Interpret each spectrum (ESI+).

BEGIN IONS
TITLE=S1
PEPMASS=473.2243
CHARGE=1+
231.097 999 C9H15N2O5+
70.065 848 C4H8N+
86.096 150 C5H12N+
215.139 149 C10H19N2O3+
232.101 111
129.102 92 C6H13N2O+
84.081 62 C5H10N+
197.129 47 C10H17N2O2+
84.044 43 C4H6NO+
102.055 40
71.069 32
72.081 30
END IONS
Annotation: Composition C20H33N4O9+; not identified further. Class: Polypeptides. Elutes at 1.4 min.

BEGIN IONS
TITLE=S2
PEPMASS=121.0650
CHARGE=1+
79.018 999 C5H3O+
121.065 974 precursor
105.070 676
103.054 590 C8H7+
93.070 418 C7H9+
88.023 383
74.060 354
91.054 340 C7H7+
97.008 222
56.050 200
95.049 168 C6H7O+
70.013 166
56.965 164
61.040 151
102.055 106
72.081 76
84.960 67
94.065 52
78.997 48
100.024 47
76.022 47
102.013 46
END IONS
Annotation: Composition C8H9O+; not identified further. Elutes at 1.9 min.

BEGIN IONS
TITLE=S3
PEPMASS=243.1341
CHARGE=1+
86.096 999 C5H12N+
197.129 738 C10H17N2O2+
84.044 414 C4H6NO+
225.123 350 C11H17N2O3+
129.066 255 C5H9N2O2+
198.132 85
130.065 77 C9H8N+
141.066 73 C6H9N2O2+
70.065 72 C4H8N+
87.100 52
226.127 44
69.070 39
243.134 32 precursor
113.071 24
169.134 22
85.048 20
END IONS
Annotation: Ion C11H19N2O4+, likely [M+H]+ of C11H18N2O4; structure open. Class: Carboxylic acids and derivatives. Elutes at 2.0 min.
Structure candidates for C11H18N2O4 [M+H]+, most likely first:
- 3-(5-butan-2-yl-3,6-dioxopiperazin-2-yl)propanoic acid, CCC(C)C1NC(=O)C(CCC(=O)O)NC1=O 0.07
- PyroglutamylIsoleucine, CCC(C)C(NC(=O)C1CCC(=O)N1)C(=O)O 0.06
- Pyroglutamylleucine, CC(C)CC(NC(=O)C1CCC(=O)N1)C(=O)O 0.05
- not listed 0.82

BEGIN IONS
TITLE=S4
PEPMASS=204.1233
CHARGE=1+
109.065 999 C7H9O+
169.086 739 C9H13O3+
120.081 707
188.071 326
146.060 262
123.081 237 C8H11O+
129.139 216
112.112 199
132.081 177
60.045 140
177.102 129
141.091 122 C8H13O2+
81.070 116 C6H9+
111.044 108 C6H7O2+
110.068 77
170.089 60
127.075 59 C7H11O2+
160.076 52
91.054 48 C7H7+
131.049 47
144.081 41
86.096 38
END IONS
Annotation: Composition C9H18NO4+; not identified further. Elutes at 1.6 min.

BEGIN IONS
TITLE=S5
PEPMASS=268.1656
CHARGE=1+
124.087 999 C6H10N3+
170.092 930 C7H12N3O2+
120.081 512 C8H10N+
70.065 391 C4H8N+
268.164 315 precursor
84.081 259 C5H10N+
129.102 234 C6H13N2O+
86.097 199 C5H12N+
211.144 174 C11H19N2O2+
136.062 128
110.071 107 C5H8N3+
72.081 104 C4H10N+
91.890 100
136.076 94 C8H10NO+
222.160 89 C12H20N3O+
121.084 85
109.076 59 C6H9N2+
171.096 59
183.150 57 C10H19N2O+
56.086 41
END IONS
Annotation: Ion C13H22N3O3+, likely [M+H]+ of C13H21N3O3; structure open. Class: Carboxylic acids and derivatives. Elutes at 1.4 min.
Structure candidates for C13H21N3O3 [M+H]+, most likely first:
- CCCCCC(=O)NC(Cc1cncn1C)C(=O)O (in silico) 0.12
- CCCCCC(=O)NC(Cc1cn(C)cn1)C(=O)O (in silico) 0.08
- not listed 0.80

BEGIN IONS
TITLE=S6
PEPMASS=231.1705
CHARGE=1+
86.096 999 C5H12N+
118.086 545 C5H12NO2+
70.065 246 C4H8N+
231.170 193 precursor
72.081 191 C4H10N+
196.134 164
132.102 160 C6H14NO2+
101.060 140
100.076 132
110.071 124
143.118 112
129.102 83 C6H13N2O+
189.123 70
214.144 66
120.081 60 C8H10N+
84.081 56 C5H10N+
91.889 49
55.055 42 C4H7+
74.060 38
87.100 38
213.160 33
169.097 33
END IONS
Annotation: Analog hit: H-Leu-Ile-OH | CCC(C)C(NC(=O)C(N)CC(C)C)C(=O)O | [M+H]+ | delta -14.0157 | -CH2. Ion C11H23N2O3+, neutral C11H22N2O3. The scaffold is a hypothesis. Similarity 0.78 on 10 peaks. Elutes at 1.5 min.

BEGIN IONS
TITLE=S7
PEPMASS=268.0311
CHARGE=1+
162.022 999 C5H8NO3S+
74.006 229 C2H4NS+
120.081 156 C8H10N+
74.060 151 C3H8NO+
86.096 140 C5H12N+
116.017 124 C4H6NOS+
84.081 120 C5H10N+
222.025 95 C7H12NO3S2+
70.065 88 C4H8N+
166.086 88
72.081 87 C4H10N+
120.996 81 C3H5O3S+
86.060 74 C4H8NO+
227.139 71
120.011 56 C3H6NO2S+
129.103 55
180.015 50 C5H10NO2S2+
155.043 46
163.026 40
204.015 37
56.050 32
113.964 27
END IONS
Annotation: Ion C8H14NO5S2+, likely [M+H]+ of C8H13NO5S2; structure open. Class: Carboxylic acids and derivatives. Elutes at 2.0 min.

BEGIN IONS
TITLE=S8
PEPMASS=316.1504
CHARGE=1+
86.096 999 C5H12N+
185.056 320 C7H9N2O4+
84.081 181 C5H10N+
129.102 173 C6H13N2O+
70.065 160 C4H8N+
72.081 138 C4H10N+
132.102 136 C6H14NO2+
143.045 119 C5H7N2O3+
130.065 116 C9H8N+
115.050 61 C4H7N2O2+
60.045 58 C2H6NO+
270.123 56
84.045 54 C4H6NO+
110.071 50 C5H8N3+
87.100 48
132.081 42 C9H10N+
120.081 34
131.069 34
70.029 27
56.050 26
157.097 23
155.939 22
END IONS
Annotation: Ion C13H22N3O6+, likely [M+H]+ of C13H21N3O6; structure open. Class: Carboxylic acids and derivatives. Elutes at 1.6 min.

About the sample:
Organism: Clostridium sordelli
Mass spectrometer: Q Exactive
Preparation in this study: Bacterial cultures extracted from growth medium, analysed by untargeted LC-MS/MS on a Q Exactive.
Material: bacterial culture
Time: 72 h
Strain: G001950115 | Paraclostridium sordellii A032
Treatment: bile acids added
Study: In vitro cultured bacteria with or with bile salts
